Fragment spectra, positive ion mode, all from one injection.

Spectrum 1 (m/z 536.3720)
60.0813: 53 C3H10N+ / 86.0966: 193 C5H12N+ / 89.0598: 40 / 98.0966: 41 C6H12N+ / 104.1072: 1000 C5H14NO+ / 125.0003: 77 C2H6O4P+ / 184.0740: 875 C5H15NO4P+ / 264.2690: 62 C18H34N+ / 536.3732: 50 precursor
-> Level 3: LPC 19:1 | C27H54NO7P | [M+H]+. Retention time: 319 s.

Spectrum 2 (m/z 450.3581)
55.0548: 41 C4H7+ / 60.0813: 237 C3H10N+ / 67.0546: 157 C5H7+ / 69.0702: 91 C5H9+ / 81.0701: 240 C6H9+ / 83.0857: 48 C6H11+ / 85.0286: 1000 C4H5O2+ / 93.0700: 43 C7H9+ / 95.0856: 253 C7H11+ / 109.1015: 115 C8H13+ / 123.1172: 41 C9H15+ / 144.1023: 51 C7H14NO2+ / 162.0220: 116 / 280.3002: 66 C19H38N+ / 450.3582: 530 precursor
-> Ion formula C27H48NO4+; adduct and structure open. Retention time: 320 s.

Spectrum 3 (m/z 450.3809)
57.0340: 129 C3H5O+ / 57.0704: 120 C4H9+ / 60.0813: 147 / 67.0547: 172 C5H7+ / 69.0703: 175 C5H9+ / 71.0859: 111 C5H11+ / 75.0444: 234 C3H7O2+ / 81.0701: 378 C6H9+ / 83.0857: 246 C6H11+ / 85.0286: 1000 C4H5O2+ / 95.0857: 512 C7H11+ / 97.1014: 338 C7H13+ / 109.1015: 291 C8H13+ / 110.0814: 82 / 111.1171: 161 C8H15+ / 123.1172: 132 C9H15+ / 249.2581: 75 / 267.2683: 76
-> C24H52NO6+; most likely C24H48O6 as [M+NH4]+. No structure assigned. Retention time: 327 s.

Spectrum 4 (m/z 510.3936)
60.0812: 44 C3H10N+ / 86.0966: 118 C5H12N+ / 104.1071: 1000 C5H14NO+ / 105.1105: 55 / 125.0002: 66 C2H6O4P+ / 184.0739: 143 C5H15NO4P+ / 510.3938: 71 precursor
-> LPC O-18:0, C26H56NO6P, [M+H]+ (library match). (ether lysophosphatidylcholine). Retention time: 328 s.

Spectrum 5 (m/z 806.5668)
86.0966: 188 C5H12N+ / 125.0003: 56 C2H6O4P+ / 146.9822: 128 / 184.0740: 1000 C5H15NO4P+ / 185.0774: 54
-> [M+H]+ of PC 38:6, C46H80NO8P. Retention time: 332 s.

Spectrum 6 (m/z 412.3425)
60.0813: 125 C3H10N+ / 81.0701: 49 C6H9+ / 84.0810: 184 C5H10N+ / 85.0286: 1000 C4H5O2+ / 86.0319: 40 / 86.0966: 68 C5H12N+ / 95.0856: 54 C7H11+ / 109.1015: 41 C8H13+ / 115.0757: 69 C6H11O2+ / 119.0859: 243 C9H11+ / 126.0224: 94 / 129.1026: 119 / 130.0868: 72 C6H12NO2+ / 132.1025: 56 C6H14NO2+ / 412.3425: 395 precursor
-> CAR 17:1, C24H45NO4, [M+H]+; acylcarnitine by its class-specific fragments. Retention time: 318 s.

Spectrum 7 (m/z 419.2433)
57.0704: 122 C4H9+ / 67.0546: 92 C5H7+ / 69.0703: 151 C5H9+ / 71.0859: 93 C5H11+ / 81.0701: 289 C6H9+ / 83.0858: 166 C6H11+ / 95.0857: 395 C7H11+ / 97.1014: 213 C7H13+ / 107.0858: 82 C8H11+ / 109.1015: 223 C8H13+ / 111.1171: 98 C8H15+ / 123.1172: 175 C9H15+ / 155.0107: 227 / 195.1024: 73 C11H15O3+ / 197.0817: 1000 C10H13O4+ / 198.0850: 100 / 231.1019: 73 C14H15O3+ / 237.1125: 76 C13H17O4+
-> Ion formula C24H35O6+; adduct and structure open. Class: Prenol lipids. Retention time: 319 s.

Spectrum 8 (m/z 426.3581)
60.0812: 133 C3H10N+ / 85.0286: 1000 C4H5O2+ / 86.0319: 41 / 426.3583: 289 precursor
-> Ion formula C25H48NO4+; adduct and structure open. Class: Fatty Acyls. Retention time: 324 s.

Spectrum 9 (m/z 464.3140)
67.0546: 79 C5H7+ / 69.0703: 73 C5H9+ / 81.0701: 110 C6H9+ / 83.0857: 67 C6H11+ / 84.0810: 121 C5H10N+ / 95.0857: 121 C7H11+ / 98.9843: 84 H4O4P+ / 109.1015: 62 C8H13+ / 155.0107: 96 C3H8O5P+ / 173.0214: 61 C3H10O6P+ / 292.3002: 1000 C20H38N+ / 293.3036: 250 / 310.3108: 612 C20H40NO+ / 311.3141: 151 / 390.2772: 74 C20H41NO4P+ (loss of C3H6O2) / 446.3035: 246 C23H45NO5P+ (loss of H2O) / 447.3068: 83 / 464.3140: 276 precursor
-> C23H47NO6P+; most likely C23H46NO6P as [M+H]+. No structure assigned. Class: Glycerophospholipids. Retention time: 315 s.
Candidates for C23H46NO6P [M+H]+, with the chance of each: CCCCCC=CCC=CCCCCCCCCNCCOP(=O)(O)OCC(O)CO (in silico) (13%); something else (87%)

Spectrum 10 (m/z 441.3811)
57.0704: 60 C4H9+ / 60.0561: 67 / 69.0702: 41 C5H9+ / 70.0655: 234 C4H8N+ / 71.0859: 46 C5H11+ / 81.0701: 81 C6H9+ / 85.0286: 68 / 95.0857: 91 C7H11+ / 109.1015: 63 C8H13+ / 112.0872: 147 C5H10N3+ / 115.0869: 114 C5H11N2O+ / 116.0709: 188 C5H10NO2+ / 158.0926: 459 C6H12N3O2+ / 165.0913: 121 C10H13O2+ / 175.1194: 232 C6H15N4O2+ / 382.3320: 107 C23H44NO3+ (loss of CH5N3) / 424.3536: 107 C24H46N3O3+ (loss of NH3) / 441.3808: 1000 precursor
-> Level 2: C24H48N4O3 | [M+H]+ | CCCCCCCCCCCCCCCCCC(=O)NC(CCCNC(=N)N)C(=O)O The spectrum does not place double bonds or branches. Retention time: 320 s.

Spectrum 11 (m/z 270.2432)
57.0704: 165 C4H9+ / 62.0605: 170 / 69.0702: 145 C5H9+ / 70.0655: 1000 / 71.0858: 82 C5H11+ / 81.0701: 120 C6H9+ / 83.0857: 125 C6H11+ / 85.1013: 223 C6H13+ / 88.0758: 477 / 95.0856: 208 C7H11+ / 97.1013: 144 C7H13+ / 109.1015: 121 C8H13+ / 113.0964: 218 C7H13O+ / 123.1174: 71 C9H15+ / 217.1954: 76 C16H25+ (loss of 2 H2O + NH3) / 252.2324: 598 C16H30NO+ (loss of H2O) / 253.2358: 114 / 254.2841: 97
-> Ion formula C16H32NO2+; adduct and structure open. Retention time: 314 s.

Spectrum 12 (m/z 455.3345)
57.0704: 55 C4H9+ / 60.0813: 89 / 71.0859: 49 C5H11+ / 81.0701: 35 C6H9+ / 85.0286: 814 C4H5O2+ / 95.0857: 51 C7H11+ / 115.0369: 429 C3H8NaO3+ / 363.2870: 35 C21H40NaO3+ (loss of C3H8O3) / 455.3354: 1000 precursor
-> C24H48NaO6+; most likely C24H48O6 as [M+Na]+. No structure assigned. Retention time: 327 s.

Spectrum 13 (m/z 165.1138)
59.0609: 68 C2H7N2+ / 83.0606: 288 C4H7N2+ (loss of C4H6N2) / 107.0606: 66 C6H7N2+ (loss of C2H6N2) / 120.0812: 422 / 123.0920: 67 C7H11N2+ (loss of CH2N2) / 124.0398: 46 / 124.0874: 1000 C6H10N3+ (loss of C2H3N) / 125.0714: 147 / 125.0826: 341 C5H9N4+ (loss of C3H4) / 125.0907: 44 / 126.0666: 48 / 137.0967: 94 / 148.0874: 210 C8H10N3+ (loss of NH3) / 149.0713: 85 / 149.0824: 56 C7H9N4+ (loss of CH4) / 165.1139: 384 precursor
-> Ion formula C8H13N4+; adduct and structure open. Retention time: 333 s.

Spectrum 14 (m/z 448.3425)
60.0813: 255 C3H10N+ / 67.0546: 139 C5H7+ / 69.0702: 72 C5H9+ / 79.0545: 67 C6H7+ / 81.0701: 182 C6H9+ / 85.0286: 1000 C4H5O2+ / 91.0543: 44 C7H7+ / 93.0700: 116 C7H9+ / 95.0856: 149 C7H11+ / 107.0857: 65 C8H11+ / 109.1015: 65 C8H13+ / 119.0859: 45 C9H11+ / 121.1015: 80 C9H13+ / 133.1016: 50 C10H13+ / 144.1023: 59 C7H14NO2+ / 149.0964: 49 C10H13O+ / 189.1280: 44 / 448.3426: 540 precursor
-> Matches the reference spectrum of CAR 20:4: C27H45NO4, ion [M+H]+. Double-bond position and branching are not determined. Retention time: 314 s.

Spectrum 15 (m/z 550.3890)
60.0812: 62 C3H10N+ / 86.0966: 192 C5H12N+ / 104.1072: 848 C5H14NO+ / 105.1106: 43 / 112.1123: 64 C7H14N+ / 125.0003: 72 C2H6O4P+ / 184.0739: 1000 C5H15NO4P+ / 185.0774: 52 / 550.3891: 67 precursor
-> LPC 20:1, C28H56NO7P, [M+H]+; lysophosphatidylcholine by its class-specific fragments. Retention time: 325 s.

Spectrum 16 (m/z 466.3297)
57.0704: 64 C4H9+ / 62.0605: 214 C2H8NO+ / 71.0859: 58 C5H11+ / 75.0444: 109 C3H7O2+ / 83.0857: 43 C6H11+ / 84.0810: 130 C5H10N+ / 98.9843: 75 H4O4P+ / 142.0269: 44 C2H9NO4P+ / 155.0108: 126 C3H8O5P+ / 294.3160: 1000 C20H40N+ / 295.3193: 248 / 312.3265: 451 C20H42NO+ / 313.3299: 119 / 392.2929: 52 C20H43NO4P+ (loss of C3H6O2) / 425.3033: 47 C21H46O6P+ (loss of C2H3N) / 448.3193: 175 C23H47NO5P+ (loss of H2O) / 449.3227: 57 / 466.3298: 196 precursor
-> C23H49NO6P+; most likely C23H48NO6P as [M+H]+. No structure assigned. Class: Glycerophospholipids. Retention time: 325 s.
Candidates for C23H48NO6P [M+H]+, with the chance of each: CCCCCCCCC=CCCCCCCCCNCCOP(=O)(O)OCC(O)CO (in silico) (9%); something else (91%)

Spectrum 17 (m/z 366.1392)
60.0449: 257 C2H6NO+ / 81.0701: 121 C6H9+ / 84.0446: 166 C4H6NO+ / 86.0966: 521 C5H12N+ / 95.0856: 123 C7H11+ / 96.0446: 112 C5H6NO+ / 97.0287: 135 C5H5O2+ / 98.0602: 151 C5H8NO+ / 101.0712: 386 / 126.0554: 607 C6H8NO2+ / 132.1024: 364 C6H14NO2+ / 138.0555: 801 C7H8NO2+ / 144.0660: 898 C6H10NO3+ / 168.0658: 254 C8H10NO3+ / 184.0741: 129 C9H12O4+• / 186.0768: 1000 C8H12NO4+ / 204.0873: 558 C8H14NO5+ / 263.2006: 123
-> Ion formula C14H24NO10+; adduct and structure open. Retention time: 334 s.

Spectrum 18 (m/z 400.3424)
60.0813: 113 C3H10N+ / 85.0286: 1000 C4H5O2+ / 86.0319: 45 / 341.2688: 46 C20H37O4+ (loss of C3H9N) / 400.3425: 333 precursor
-> Ion formula C23H46NO4+; adduct and structure open. Retention time: 321 s.

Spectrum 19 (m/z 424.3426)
60.0813: 164 C3H10N+ / 69.0703: 83 C5H9+ / 83.0858: 51 C6H11+ / 85.0286: 1000 C4H5O2+ / 86.0319: 41 / 424.3427: 389 precursor
-> Ion formula C25H46NO4+; adduct and structure open. Class: Fatty Acyls. Retention time: 315 s.

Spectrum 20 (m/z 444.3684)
60.0813: 107 C3H10N+ / 85.0286: 1000 C4H5O2+ / 103.0391: 40 C4H7O3+ / 145.0500: 75 C6H9O4+ / 165.0913: 70 C10H13O2+ / 444.3688: 464 precursor
-> acylcarnitine; CAR 18:0;O; C25H49NO5; [M+H]+. Retention time: 319 s.

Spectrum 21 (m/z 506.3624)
60.0812: 72 C3H10N+ / 86.0966: 389 C5H12N+ / 104.1071: 1000 C5H14NO+ / 105.1105: 42 / 125.0002: 237 C2H6O4P+ / 181.0264: 131 C5H10O5P+ / 184.0739: 276 C5H15NO4P+ / 240.0997: 82 C8H19NO5P+ / 506.3624: 247 precursor
-> [M+H]+ of LPC O-18:2, C26H52NO6P. Retention time: 316 s.

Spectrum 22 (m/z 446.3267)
69.0703: 84 C5H9+ / 81.0701: 90 C6H9+ / 83.0858: 88 C6H11+ / 95.0856: 138 C7H11+ / 109.1015: 101 C8H13+ / 123.0444: 92 C7H7O2+ / 136.0763: 1000 C8H10NO+ / 137.0797: 86 / 149.0965: 128 C10H13O+ / 150.0679: 102 / 151.0758: 429 C9H11O2+ / 165.0549: 533 C9H9O3+ / 165.0914: 386 C10H13O2+ / 182.0818: 810 C9H12NO3+ / 183.0851: 99 / 191.1073: 182 C12H15O2+ / 412.3347: 71 / 430.3445: 394
-> [M+H]+ of FA 18:1 amide of tyrosine, C27H43NO4; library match, given at the level the spectrum supports. Class: N-acyl amide. Retention time: 333 s.

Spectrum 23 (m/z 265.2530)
55.0548: 242 C4H7+ / 57.0704: 206 C4H9+ / 67.0546: 256 C5H7+ / 69.0703: 602 C5H9+ / 81.0701: 485 C6H9+ / 83.0858: 520 C6H11+ / 93.0701: 197 C7H9+ / 95.0857: 631 C7H11+ / 97.1014: 455 C7H13+ / 107.0858: 198 C8H11+ / 109.1015: 373 C8H13+ / 111.1172: 190 C8H15+ / 121.1016: 399 C9H13+ / 123.1172: 185 C9H15+ / 135.1173: 401 C10H15+ / 149.1329: 258 C11H17+ / 247.2424: 492 C18H31+ (loss of H2O) / 265.2529: 1000 precursor
-> Ion formula C18H33O+; adduct and structure open. Class: Fatty Acyls. Retention time: 325 s.

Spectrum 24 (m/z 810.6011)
86.0966: 170 C5H12N+ / 125.0003: 49 C2H6O4P+ / 146.9822: 131 / 184.0740: 1000 C5H15NO4P+
-> C46H85NO8P+; most likely C46H84NO8P as [M+H]+. No structure assigned. Class: Glycerophospholipids. Retention time: 334 s.

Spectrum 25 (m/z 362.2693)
67.0546: 161 C5H7+ / 69.0703: 141 C5H9+ / 81.0701: 271 C6H9+ / 91.0544: 114 C7H7+ / 93.0701: 172 C7H9+ / 94.0653: 119 C6H8N+ / 95.0857: 194 C7H11+ / 105.0702: 125 C8H9+ / 107.0858: 130 C8H11+ / 109.1015: 157 C8H13+ / 119.0860: 125 C9H11+ / 121.1016: 118 C9H13+ / 123.0808: 291 C8H11O+ / 126.1282: 121 C8H16N+ / 133.1017: 114 C10H13+ / 149.1328: 116 C11H17+ / 179.1436: 1000 C12H19O+ / 362.2694: 489 precursor
-> Ion formula C22H36NO3+; adduct and structure open. Retention time: 339 s.

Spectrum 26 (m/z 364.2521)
57.0704: 90 C4H9+ / 71.0859: 74 C5H11+ / 81.0701: 49 C6H9+ / 83.0857: 44 C6H11+ / 85.1014: 48 C6H13+ / 95.0856: 81 C7H11+ / 126.0224: 1000 C2H8NO3S+ / 126.0554: 95 C6H8NO2+ / 138.0556: 132 C7H8NO2+ / 144.0660: 138 C6H10NO3+ / 168.0659: 57 / 186.0768: 201 / 204.0872: 116
-> [M+H]+ of Tau-C16:0 (C18H37NO4S); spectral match. CCCCCCCCCCCCCCCC(=O)NCCS(=O)(=O)O Branching and double-bond position are not determined by this spectrum. Compound class: Lipids and lipid-like molecules > Fatty Acyls. Retention time: 318 s.

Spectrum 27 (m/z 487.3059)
81.0701: 93 C6H9+ / 93.0701: 48 C7H9+ / 95.0857: 130 C7H11+ / 107.0858: 61 C8H11+ / 109.1015: 76 C8H13+ / 121.1016: 59 C9H13+ / 123.1172: 60 C9H15+ / 135.1173: 48 C10H15+ / 151.0758: 48 C9H11O2+ / 181.0864: 40 C10H13O3+ / 196.0739: 77 / 197.0817: 1000 C10H13O4+ / 198.0849: 104 / 231.1019: 48 C14H15O3+ / 235.0968: 49 C13H15O4+ / 237.1124: 89 C13H17O4+
-> Ion formula C29H43O6+; adduct and structure open. Class: Prenol lipids. Retention time: 336 s.

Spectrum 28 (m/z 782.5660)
86.0966: 334 C5H12N+ / 95.0856: 51 C7H11+ / 125.0003: 51 / 146.9823: 521 C2H5NaO4P+ / 184.0740: 1000 / 599.5016: 47 C37H68NaO4+
-> Ion formula C42H82NNaO8P+; adduct and structure open. Class: Glycerophospholipids. Retention time: 324 s.

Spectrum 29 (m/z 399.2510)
55.0548: 348 C4H7+ / 57.0704: 840 C4H9+ / 58.0737: 41 / 59.0496: 88 C3H7O+ / 83.0858: 369 C6H11+ / 85.0286: 229 C4H5O2+ / 98.9844: 184 H4O4P+ / 101.0963: 502 C6H13O+ / 125.0003: 72 C2H6O4P+ / 143.0109: 175 C2H8O5P+ / 199.0739: 1000 C6H16O5P+ / 200.0772: 71 / 299.1622: 327 C12H28O6P+ / 300.1656: 47
-> Best structure, with high confidence: Tri(butoxyethyl)phosphate, CCCCOCCOP(=O)(OCCOCCCC)OCCOCCCC (C18H39O7P, [M+H]+). Class: Organic phosphoric acids and derivatives. Retention time: 316 s.
Candidates for C18H39O7P [M+H]+, with the chance of each: Tri(butoxyethyl)phosphate, CCCCOCCOP(=O)(OCCOCCCC)OCCOCCCC (96%); something else (4%)

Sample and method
Organism: Mus musculus
Mass spectrometer: Q Exactive
Material: feces
Data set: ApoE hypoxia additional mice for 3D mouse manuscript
Tags: bile acids, murine
Repository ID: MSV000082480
